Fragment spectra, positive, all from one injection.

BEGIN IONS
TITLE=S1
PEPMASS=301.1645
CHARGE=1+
163.0732 100 C6H7N6+
177.0872 14 C6H13N2O4+
165.0877 10
195.1016 6
164.0752 5
239.1290 4
196.1048 2
162.1546 1
163.1398 1
END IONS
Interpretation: Ion C11H21N6O4+, likely [M+H]+ of C11H20N6O4; structure open. RT = 2.1 min.
Structure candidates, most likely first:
- COCNc1nc(N(CO)COC)nc(N(CO)COC)n1 as [M+H-H2O]+ (18%)
- COCNc1nc(NC(C)=O)nc(N(COC)COC)n1 as [M+H]+ (7%)
- COCN(CO)c1nc(NCO)nc(N(COC)COC)n1 as [M+H-H2O]+ (6%)
- COCNc1nc(N(C)COC)nc(N(C=O)COC)n1 as [M+H]+ (4%)
- something else (65%)

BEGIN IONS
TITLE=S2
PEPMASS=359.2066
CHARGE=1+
207.1001 100
177.0912 68
283.1526 38
284.1590 11 C13H22N3O4+ (CH5N3O lost)
112.0387 10 C5H6NO2+
253.1369 6
207.1578 4 C10H23O4+
177.1551 4
282.7922 4
207.2275 3
208.1010 3
207.1961 3
211.0832 2
205.8980 1
207.2482 1
298.1449 1
219.2086 1
END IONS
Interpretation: The ion is C14H27N6O5+. RT = 2.8 min.
Structure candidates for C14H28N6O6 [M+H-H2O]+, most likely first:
- COCN(CO)c1nc(N(COC)COC)nc(N(COC)COC)n1 (30%)
- something else (70%)

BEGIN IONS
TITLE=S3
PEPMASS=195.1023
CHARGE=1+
165.0915 100 C10H13O2+ (CH2O lost)
195.1013 81 C11H15O3+ precursor
123.0831 38
166.0842 27
131.0852 20 C10H11+ (CH2O2 + H2O lost)
177.0924 19
125.0203 8
165.1294 5
166.1197 3
166.1416 3
END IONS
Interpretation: The ion is C11H15O3+. RT = 2.0 min.
Structure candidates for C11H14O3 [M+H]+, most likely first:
- 3,4-dimethoxycinnamyl alcohol, COc1ccc(C=CCO)cc1OC (17%)
- 6-hydroxy-8-methoxy-3-methylisochroman, COc1cc(O)cc2c1COC(C)C2 (10%)
- something else (73%)

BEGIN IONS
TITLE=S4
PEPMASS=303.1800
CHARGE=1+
195.1003 100 C9H13N3O2+•
165.0897 49
271.1544 14
196.1038 8
241.1393 7 C9H17N6O2+ (C2H6O2 lost)
166.0887 3
272.1525 3
196.0333 2
196.1357 2
195.1605 2
215.1185 1
165.1465 1
END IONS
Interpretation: The ion is C11H23N6O4+. RT = 2.0 min

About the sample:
Organism or sample type: Salinispora tropica
Acquired on: 6520 Quadrupole Time-of-Flight LC/MS
This injection: setting: isolation site: Bahamas; strain: CNB_440; medium: A1 medium; time: day 7; extract: ethyl acetate
Study: Salinispora chemotyping project
